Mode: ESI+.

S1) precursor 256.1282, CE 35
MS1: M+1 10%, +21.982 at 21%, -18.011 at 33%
65.0196, 102
68.0699, 136
68.0720, 124
69.0695, 127 (C5H9+ (loss of C6H9N3O4))
70.0647, 1000 (C4H8N+ (loss of C7H10N2O4))
72.0804, 165 (C4H10N+ (loss of C7H8N2O4))
86.0960, 474 (C5H12N+ (loss of C6H6N2O4))
88.0752, 432 (C4H10NO+ (loss of C7H8N2O3))
92.8777, 102
98.8606, 126
109.8978, 113
114.0545, 198 (C5H8NO2+ (loss of C6H10N2O2))
121.0485, 120 (C4H9O4+ (loss of C7H9N3))
141.0652, 925 (C6H9N2O2+ (loss of C5H9NO2))
211.1070, 542 (C10H15N2O3+ (loss of CH3NO))
Call: Likely formula C11H17N3O4 ([M+H]+, ion C11H18N3O4+). tR 3.8 min.

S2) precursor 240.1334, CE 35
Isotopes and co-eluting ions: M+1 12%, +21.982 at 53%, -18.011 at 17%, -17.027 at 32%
70.0647, 566 (C4H8N+ (loss of C7H10N2O3))
72.0804, 126 (C4H10N+ (loss of C7H8N2O3))
82.0646, 43 (C5H8N+ (loss of C6H10N2O3))
84.0439, 51 (C4H6NO+ (loss of C7H12N2O2))
98.0595, 1000 (C5H8NO+ (loss of C6H10N2O2))
103.8755, 41
115.0861, 48 (C5H11N2O+ (loss of C6H7NO2))
126.0543, 326 (C6H8NO2+ (loss of C5H10N2O))
129.1017, 139 (C6H13N2O+ (loss of C5H5NO2))
141.0653, 193 (C6H9N2O2+ (loss of C5H9NO))
147.9089, 37
181.0969, 38
182.1611, 43
195.1120, 113 (C10H15N2O2+ (loss of CH3NO))
222.1232, 138 (C11H16N3O2+ (loss of H2O))
240.1337, 41 (precursor)
Call: Likely formula C11H17N3O3 ([M+H]+, ion C11H18N3O3+). Likely class: Carboxylic acids and derivatives. tR 3.8 min.
Candidates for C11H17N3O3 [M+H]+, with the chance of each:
NC(=O)C1CCCN1C(=O)C1CCCN1C=O, p=0.36
O=CN1CCCC1C(=O)NC(=O)C1CCCN1 (in silico), p=0.03
none of these, p=0.61

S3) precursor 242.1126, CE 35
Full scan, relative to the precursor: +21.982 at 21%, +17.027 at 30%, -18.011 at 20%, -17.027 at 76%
67.9632, 66
70.0648, 110 (C4H8N+ (loss of C6H8N2O4))
78.9684, 68
84.0803, 192 (C5H10N+ (loss of C5H6N2O4))
85.8878, 69
98.0596, 79 (C5H8NO+ (loss of C5H8N2O3))
111.0911, 905 (C6H11N2+ (loss of C4H5NO4))
114.0543, 159 (C5H8NO2+ (loss of C5H8N2O2))
125.0702, 232 (C6H9N2O+ (loss of C4H7NO3))
139.0860, 1000 (C7H11N2O+ (loss of C3H5NO3))
146.0051, 63
167.0802, 102 (C8H11N2O2+ (loss of C2H5NO2))
202.8187, 71
Call: Likely formula C10H15N3O4 ([M+H]+, ion C10H16N3O4+). Likely class: Carboxylic acids and derivatives. tR 3.7 min.

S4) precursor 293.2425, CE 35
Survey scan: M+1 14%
59.0487, 23 (C3H7O+)
84.0802, 95 (C5H10N+)
102.0907, 56 (C5H12NO+ (loss of C9H21NO3))
142.1218, 176 (C8H16NO+ (loss of C6H17NO3))
160.1324, 1000 (C8H18NO2+ from *CCN(CC(C)O)CC(C)O)
293.2424, 84 (precursor)
Call: Edetol, C14H32N2O4, [M+H]+, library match (level 2). SMILES CC(O)CN(CCN(CC(C)O)CC(C)O)CC(C)O. Belongs to Organonitrogen compounds. tR 3.8 min.

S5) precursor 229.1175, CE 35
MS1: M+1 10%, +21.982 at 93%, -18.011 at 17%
70.0647, 778 (C4H8N+ (loss of C6H9NO4))
79.0863, 42
100.0750, 49 (C5H10NO+ (loss of C5H7NO3))
114.0545, 70 (C5H8NO2+ (loss of C5H9NO2))
116.0700, 1000 (C5H10NO2+ (loss of C5H7NO2))
139.8229, 41
173.0913, 93 (C7H13N2O3+ (loss of C3H4O))
Call: Likely formula C10H16N2O4 ([M+H]+, ion C10H17N2O4+). Likely class: Carboxylic acids and derivatives. tR 3.9 min.
Candidates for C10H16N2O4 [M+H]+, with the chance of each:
1-[2-(propanoylamino)acetyl]pyrrolidine-2-carboxylic acid, CCC(=O)NCC(=O)N1CCCC1C(=O)O (in silico), p=0.22
none of these, p=0.78

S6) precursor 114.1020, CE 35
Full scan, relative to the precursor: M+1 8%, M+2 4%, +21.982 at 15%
51.9194, 48
55.0539, 1000 (C4H7+ (loss of CH5N3))
57.8932, 56
60.0552, 233
61.9821, 54
72.0552, 399
72.0804, 199 (C4H10N+ (loss of CH2N2))
91.0004, 59
114.1020, 618 (precursor)
Call: Likely formula C5H11N3 ([M+H]+, ion C5H12N3+). tR 3.8 min.
Candidates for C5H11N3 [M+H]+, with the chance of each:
2-but-3-enylguanidine, C=CCCN=C(N)N, p=0.34
2-(cyclopropylmethyl)guanidine, NC(N)=NCC1CC1, p=0.05
none of these, p=0.61

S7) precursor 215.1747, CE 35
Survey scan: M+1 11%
60.0441, 120 (C2H6NO+ (loss of C9H17NO))
70.0648, 68 (C4H8N+ (loss of C7H15NO2))
72.0803, 680 (C4H10N+ (loss of C7H13NO2))
74.0961, 75 (C4H12N+ (loss of C7H11NO2))
101.1067, 91 (C5H13N2+ (loss of C6H10O2))
128.1426, 239 (C8H18N+ (loss of C3H5NO2))
130.9592, 67
135.8819, 74
169.1691, 483 (C10H21N2+ (loss of CH2O2))
215.1744, 1000 (precursor)
Call: Likely formula C11H22N2O2 ([M+H]+, ion C11H23N2O2+). tR 3.8 min.
Candidates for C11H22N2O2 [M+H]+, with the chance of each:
CCCCN(CCCC)N=C(C)C(=O)O (in silico), p=0.18
2-[(dibutylamino)methylideneamino]acetic acid, CCCCN(C=NCC(=O)O)CCCC, p=0.05
2-(octylhydrazinylidene)propanoic acid, CCCCCCCCNN=C(C)C(=O)O, p=0.05
2-(2-ethylhexylhydrazinylidene)propanoic acid, CCCCC(CC)CNN=C(C)C(=O)O, p=0.04
none of these, p=0.68

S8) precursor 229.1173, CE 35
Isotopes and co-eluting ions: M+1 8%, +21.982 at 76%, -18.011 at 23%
59.0600, 58 (C2H7N2+ (loss of C8H10O4))
70.0647, 1000 (C4H8N+ (loss of C6H9NO4))
86.0596, 124 (C4H8NO+ (loss of C6H9NO3))
98.0592, 63 (C5H8NO+ (loss of C5H9NO3))
102.8877, 60
114.0544, 85 (C5H8NO2+ (loss of C5H9NO2))
116.0700, 989 (C5H10NO2+ (loss of C5H7NO2))
173.0909, 73 (C7H13N2O3+ (loss of C3H4O))
199.1677, 52
Call: Likely formula C10H16N2O4 ([M+H]+, ion C10H17N2O4+). tR 3.8 min.
Candidates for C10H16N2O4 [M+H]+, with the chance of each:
1-[2-(propanoylamino)acetyl]pyrrolidine-2-carboxylic acid, CCC(=O)NCC(=O)N1CCCC1C(=O)O (in silico), p=0.22
none of these, p=0.78

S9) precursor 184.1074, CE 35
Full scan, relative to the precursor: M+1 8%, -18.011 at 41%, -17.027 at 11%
69.0443, 229 (C3H5N2+ (loss of C5H9NO2))
70.0647, 979 (C4H8N+ (loss of C4H6N2O2))
71.0486, 108 (C4H7O+ (loss of C4H7N3O))
95.0599, 45 (C5H7N2+ (loss of C3H7NO2))
114.0657, 27
138.1019, 264 (C7H12N3+ (loss of CH2O2))
166.0967, 1000 (C8H12N3O+ (loss of H2O))
184.1074, 144 (precursor)
Call: Ion formula C8H14N3O2+; adduct and structure open. tR 3.8 min.

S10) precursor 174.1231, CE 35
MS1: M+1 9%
55.0538, 607 (C4H7+ (loss of C3H9N3O2))
56.0491, 68 (C3H6N+ (loss of C4H10N2O2))
59.0487, 23
60.0552, 39
73.0643, 514 (C4H9O+ (loss of C3H7N3O))
82.0646, 53 (C5H8N+ (loss of C2H8N2O2))
83.0486, 33
100.0751, 191 (C5H10NO+ (loss of C2H6N2O))
115.0747, 1000 (C6H11O2+ (loss of CH5N3))
132.1011, 72 (C6H14NO2+ (loss of CH2N2))
174.1228, 594 (precursor)
Call: Likely formula C7H15N3O2 ([M+H]+, ion C7H16N3O2+). tR 3.8 min.

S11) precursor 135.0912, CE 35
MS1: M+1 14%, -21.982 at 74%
53.0382, 66 (C4H5+ (loss of C4H6N2))
73.9464, 67
80.0490, 121 (C5H6N+ (loss of C3H5N))
91.0537, 946 (C7H7+ (loss of CH4N2))
92.0491, 66 (C6H6N+ (loss of C2H5N))
94.0644, 66 (C6H8N+ (loss of C2H3N))
107.0599, 92 (C6H7N2+ (loss of C2H4))
108.0023, 90
118.0646, 125 (C8H8N+ (loss of NH3))
126.1515, 60
135.0910, 1000 (precursor)
Call: Ion formula C8H11N2+; adduct and structure open. Likely class: Benzene and substituted derivatives. tR 3.8 min.

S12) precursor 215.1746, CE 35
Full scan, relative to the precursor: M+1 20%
62.8882, 40
67.0286, 49 (C3H3N2+ (loss of C8H20O2))
70.0648, 73 (C4H8N+ (loss of C7H15NO2))
70.0791, 43
72.0803, 230 (C4H10N+ (loss of C7H13NO2))
86.0961, 55 (C5H12N+ (loss of C6H11NO2))
101.1067, 65 (C5H13N2+ (loss of C6H10O2))
128.1427, 434 (C8H18N+ (loss of C3H5NO2))
159.0830, 44
169.1690, 204 (C10H21N2+ (loss of CH2O2))
215.1743, 1000 (precursor)
Call: Likely formula C11H22N2O2 ([M+H]+, ion C11H23N2O2+). tR 3.9 min.
Candidates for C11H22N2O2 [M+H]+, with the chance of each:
CCCCN(CCCC)N=C(C)C(=O)O (in silico), p=0.18
2-[(dibutylamino)methylideneamino]acetic acid, CCCCN(C=NCC(=O)O)CCCC, p=0.05
2-(octylhydrazinylidene)propanoic acid, CCCCCCCCNN=C(C)C(=O)O, p=0.05
2-(2-ethylhexylhydrazinylidene)propanoic acid, CCCCC(CC)CNN=C(C)C(=O)O, p=0.04
none of these, p=0.68

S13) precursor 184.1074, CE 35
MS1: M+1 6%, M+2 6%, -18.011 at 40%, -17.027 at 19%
57.0121, 48
57.0622, 58
68.0490, 140 (C4H6N+ (loss of C4H8N2O2))
69.0443, 160 (C3H5N2+ (loss of C5H9NO2))
70.0647, 1000 (C4H8N+ (loss of C4H6N2O2))
71.0486, 111 (C4H7O+ (loss of C4H7N3O))
95.0600, 55 (C5H7N2+ (loss of C3H7NO2))
109.0704, 43
111.0910, 70 (C6H11N2+ (loss of C2H3NO2))
131.0280, 48
137.9333, 43
138.1020, 296 (C7H12N3+ (loss of CH2O2))
139.0858, 170 (C7H11N2O+ (loss of CH3NO))
161.0810, 44
166.0967, 989 (C8H12N3O+ (loss of H2O))
177.1625, 44
184.1073, 156 (precursor)
Call: Ion formula C8H14N3O2+; adduct and structure open. tR 3.8 min.

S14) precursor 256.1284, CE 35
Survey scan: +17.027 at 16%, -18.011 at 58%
59.9688, 269
70.0647, 1000 (C4H8N+ (loss of C7H10N2O4))
85.9879, 292
86.0959, 794 (C5H12N+ (loss of C6H6N2O4))
89.0592, 623 (C4H9O2+ (loss of C7H9N3O2))
98.0595, 408 (C5H8NO+ (loss of C6H10N2O3))
139.0859, 599 (C7H11N2O+ (loss of C4H7NO3))
141.0650, 765 (C6H9N2O2+ (loss of C5H9NO2))
Call: Tentative composition C11H18N3O4+. tR 3.8 min.

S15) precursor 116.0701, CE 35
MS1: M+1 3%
55.0175, 774 (C3H3O+ (loss of C2H7NO))
55.0539, 113 (C4H7+ (loss of CH3NO2))
56.0492, 79 (C3H6N+ (loss of C2H4O2))
57.0332, 58 (C3H5O+ (loss of C2H5NO))
70.0647, 869 (C4H8N+ (loss of CH2O2))
88.9271, 36
98.0595, 482 (C5H8NO+ (loss of H2O))
116.0700, 1000 (precursor)
Call: Ion formula C5H10NO2+; adduct and structure open. tR 3.7 min.

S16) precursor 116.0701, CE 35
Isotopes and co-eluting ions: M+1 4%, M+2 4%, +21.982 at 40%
55.0175, 89 (C3H3O+ (loss of C2H7NO))
70.0647, 1000 (C4H8N+ (loss of CH2O2))
101.9784, 44
116.0699, 202 (precursor)
Call: Ion formula C5H10NO2+; adduct and structure open. Possibly formed in the source. tR 3.8 min.

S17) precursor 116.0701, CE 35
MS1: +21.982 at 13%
55.0176, 77 (C3H3O+ (loss of C2H7NO))
70.0647, 1000 (C4H8N+ (loss of CH2O2))
77.0259, 44
80.9072, 40
116.0699, 148 (precursor)
Call: Ion formula C5H10NO2+; adduct and structure open. Likely class: Carboxylic acids and derivatives. Possibly formed in the source. tR 3.9 min.

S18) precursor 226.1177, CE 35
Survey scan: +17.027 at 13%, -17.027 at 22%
54.8961, 48
63.0441, 54 (C2H7O2+ (loss of C8H9N3O))
68.0490, 140 (C4H6N+ (loss of C6H10N2O3))
86.0597, 64 (C4H8NO+ (loss of C6H8N2O2))
110.0594, 103 (C6H8NO+ (loss of C4H8N2O2))
114.0542, 270 (C5H8NO2+ (loss of C5H8N2O))
153.1015, 152 (C8H13N2O+ (loss of C2H3NO2))
181.0963, 1000 (C9H13N2O2+ (loss of CH3NO))
197.8987, 51
209.0917, 89 (C10H13N2O3+ (loss of NH3))
226.1171, 111 (precursor)
Call: Ion formula C10H16N3O3+; adduct and structure open. tR 3.8 min.

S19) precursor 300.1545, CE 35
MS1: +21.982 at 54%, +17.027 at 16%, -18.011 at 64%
68.0354, 105
70.0647, 1000 (C4H8N+)
89.0592, 805 (C4H9O2+)
97.8652, 108
98.0596, 714 (C5H8NO+)
110.8523, 96
112.1055, 109
126.0544, 176 (C6H8NO2+ (loss of C7H14N2O3))
133.0853, 438 (C6H13O3+ (loss of C7H9N3O2))
197.1278, 480 (C10H17N2O2+ (loss of C3H5NO3))
208.2321, 113
233.9214, 104
283.1740, 251
Call: Likely formula C13H21N3O5 ([M+H]+, ion C13H22N3O5+). tR 3.8 min.
Candidates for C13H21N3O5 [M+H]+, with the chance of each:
CC(C)C(NC(=O)C1CCCN1C=O)C(=O)NCC(=O)O (in silico), p=0.14
CC(C)C(NC(=O)CNC(=O)C1CCCN1C=O)C(=O)O (in silico), p=0.07
none of these, p=0.79

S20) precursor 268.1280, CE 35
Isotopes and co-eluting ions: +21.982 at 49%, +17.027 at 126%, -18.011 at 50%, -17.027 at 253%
57.9613, 223
70.0646, 784 (C4H8N+ (loss of C8H10N2O4))
114.0542, 258 (C5H8NO2+ (loss of C7H10N2O2))
116.0699, 624 (C5H10NO2+ (loss of C7H8N2O2))
125.0703, 1000 (C6H9N2O+ (loss of C6H9NO3))
165.1013, 461 (C9H13N2O+ (loss of C3H5NO3))
182.0315, 238 (C7H6N2O4+•)
224.9251, 195
Call: Likely formula C12H17N3O4 ([M+H]+, ion C12H18N3O4+). Likely class: Carboxylic acids and derivatives. tR 3.9 min.

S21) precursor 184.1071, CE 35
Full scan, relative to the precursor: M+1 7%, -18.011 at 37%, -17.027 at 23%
66.9622, 53
68.0491, 93 (C4H6N+ (loss of C4H8N2O2))
69.0443, 207 (C3H5N2+ (loss of C5H9NO2))
70.0647, 1000 (C4H8N+ (loss of C4H6N2O2))
71.0488, 159 (C4H7O+ (loss of C4H7N3O))
98.0593, 94 (C5H8NO+ (loss of C3H6N2O))
99.0630, 66
114.0656, 94 (C4H8N3O+ (loss of C4H6O))
138.1019, 200 (C7H12N3+ (loss of CH2O2))
139.0858, 94 (C7H11N2O+ (loss of CH3NO))
166.0968, 932 (C8H12N3O+ (loss of H2O))
184.1068, 266 (precursor)
Call: Ion formula C8H14N3O2+; adduct and structure open. tR 3.9 min.

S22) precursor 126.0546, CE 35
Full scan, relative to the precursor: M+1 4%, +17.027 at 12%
53.0382, 90 (C4H5+ (loss of C2H3NO2))
54.0334, 41 (C3H4N+ (loss of C3H4O2))
55.0175, 12 (C3H3O+ (loss of C3H5NO))
55.0538, 37 (C4H7+ (loss of C2HNO2))
56.0491, 60 (C3H6N+ (loss of C3H2O2))
57.0331, 26 (C3H5O+ (loss of C3H3NO))
58.0649, 10
68.9968, 22 (C3HO2+ (loss of C3H7N))
70.0647, 84 (C4H8N+ (loss of C2O2))
71.0123, 71 (C3H3O2+ (loss of C3H5N))
80.0490, 49 (C5H6N+ (loss of CH2O2))
81.0330, 61 (C5H5O+ (loss of CH3NO))
84.0440, 13 (C4H6NO+ (loss of C2H2O))
84.0804, 14
94.0341, 9
98.0595, 40 (C5H8NO+ (loss of CO))
108.0438, 41 (C6H6NO+ (loss of H2O))
126.0543, 1000 (precursor)
Call: Ion formula C6H8NO2+; adduct and structure open. Possibly formed in the source. tR 3.9 min.

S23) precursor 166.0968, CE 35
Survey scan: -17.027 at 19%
69.0443, 366 (C3H5N2+ (loss of C5H7NO))
70.0647, 1000 (C4H8N+ (loss of C4H4N2O))
74.9103, 88
95.0597, 99 (C5H7N2+ (loss of C3H5NO))
124.0863, 198 (C6H10N3+ (loss of C2H2O))
166.0967, 251 (precursor)
Call: Ion formula C8H12N3O+; adduct and structure open. tR 3.9 min.

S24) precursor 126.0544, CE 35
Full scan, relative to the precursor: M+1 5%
53.0383, 92 (C4H5+ (loss of C2H3NO2))
54.0334, 44 (C3H4N+ (loss of C3H4O2))
55.0175, 30 (C3H3O+ (loss of C3H5NO))
55.0538, 40 (C4H7+ (loss of C2HNO2))
56.0491, 60 (C3H6N+ (loss of C3H2O2))
57.0332, 17 (C3H5O+ (loss of C3H3NO))
68.9967, 16 (C3HO2+ (loss of C3H7N))
70.0647, 37 (C4H8N+ (loss of C2O2))
71.0123, 54 (C3H3O2+ (loss of C3H5N))
80.0490, 80 (C5H6N+ (loss of CH2O2))
81.0330, 50 (C5H5O+ (loss of CH3NO))
84.0440, 12 (C4H6NO+ (loss of C2H2O))
84.0803, 13
98.0596, 40 (C5H8NO+ (loss of CO))
108.0438, 48 (C6H6NO+ (loss of H2O))
109.0279, 32 (C6H5O2+ (loss of NH3))
109.0390, 20
126.0543, 1000 (precursor)
Call: Ion formula C6H8NO2+; adduct and structure open. Possibly formed in the source. tR 3.9 min.

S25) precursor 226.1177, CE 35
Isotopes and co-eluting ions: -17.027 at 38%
63.9025, 28
68.0491, 135 (C4H6N+ (loss of C6H10N2O3))
70.0647, 408 (C4H8N+ (loss of C6H8N2O3))
82.0645, 26
84.0439, 158 (C4H6NO+ (loss of C6H10N2O2))
86.0595, 191 (C4H8NO+ (loss of C6H8N2O2))
114.0543, 224 (C5H8NO2+ (loss of C5H8N2O))
125.0705, 60 (C6H9N2O+ (loss of C4H7NO2))
153.1016, 104 (C8H13N2O+ (loss of C2H3NO2))
181.0963, 1000 (C9H13N2O2+ (loss of CH3NO))
190.1736, 30
209.0912, 502 (C10H13N2O3+ (loss of NH3))
226.1178, 88 (precursor)
Call: Ion formula C10H16N3O3+; adduct and structure open. tR 3.9 min.

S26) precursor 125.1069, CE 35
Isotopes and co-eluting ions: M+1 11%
56.0492, 52 (C3H6N+ (loss of C4H7N))
80.0489, 29 (C5H6N+ (loss of C2H7N))
83.0598, 143 (C4H7N2+ (loss of C3H6))
107.0598, 39
114.9843, 29
125.1066, 1000 (precursor)
Call: Ion formula C7H13N2+; adduct and structure open. tR 3.8 min.

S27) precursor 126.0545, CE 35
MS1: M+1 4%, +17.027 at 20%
53.0382, 103 (C4H5+ (loss of C2H3NO2))
53.0397, 14
54.0335, 41 (C3H4N+ (loss of C3H4O2))
55.0175, 28 (C3H3O+ (loss of C3H5NO))
55.0539, 45 (C4H7+ (loss of C2HNO2))
56.0491, 56 (C3H6N+ (loss of C3H2O2))
57.0331, 23 (C3H5O+ (loss of C3H3NO))
68.9969, 13 (C3HO2+ (loss of C3H7N))
70.0410, 10
70.0647, 48 (C4H8N+ (loss of C2O2))
71.0123, 65 (C3H3O2+ (loss of C3H5N))
80.0490, 47 (C5H6N+ (loss of CH2O2))
81.0331, 62 (C5H5O+ (loss of CH3NO))
98.0596, 40 (C5H8NO+ (loss of CO))
108.0437, 55 (C6H6NO+ (loss of H2O))
109.0277, 26 (C6H5O2+ (loss of NH3))
126.0543, 1000 (precursor)
Call: Ion formula C6H8NO2+; adduct and structure open. Possibly formed in the source. tR 3.8 min.

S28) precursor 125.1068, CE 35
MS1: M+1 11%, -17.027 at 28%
56.0492, 19 (C3H6N+ (loss of C4H7N))
57.0446, 18 (C2H5N2+ (loss of C5H8))
57.0791, 17
70.0647, 24 (C4H8N+ (loss of C3H5N))
80.0490, 18 (C5H6N+ (loss of C2H7N))
83.0598, 81 (C4H7N2+ (loss of C3H6))
97.0754, 69 (C5H9N2+ (loss of C2H4))
107.0598, 20
125.1067, 1000 (precursor)
Call: Ion formula C7H13N2+; adduct and structure open. tR 3.9 min.

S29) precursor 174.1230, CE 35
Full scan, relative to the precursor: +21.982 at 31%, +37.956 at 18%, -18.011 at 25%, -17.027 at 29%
55.0539, 607 (C4H7+ (loss of C3H9N3O2))
56.0491, 692 (C3H6N+ (loss of C4H10N2O2))
61.0103, 376
73.0643, 758 (C4H9O+ (loss of C3H7N3O))
100.0751, 287 (C5H10NO+ (loss of C2H6N2O))
104.0524, 249
104.1280, 162
104.1443, 147
115.0747, 1000 (C6H11O2+ (loss of CH5N3))
126.0655, 238 (C5H8N3O+ (loss of C2H8O))
174.1231, 535 (precursor)
Call: Likely formula C7H15N3O2 ([M+H]+, ion C7H16N3O2+). tR 3.9 min.

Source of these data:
Organism or sample type: Homo sapiens
Mass spectrometer: Obitrap ID-X Tribrid
Clinical group: deceased body donor
Time: 2-10 days (fresh, pre-placement)
Method: HILIC, positive ESI, metabolomics
Material: tibial bone
Decomposition stage: Fresh
Dataset: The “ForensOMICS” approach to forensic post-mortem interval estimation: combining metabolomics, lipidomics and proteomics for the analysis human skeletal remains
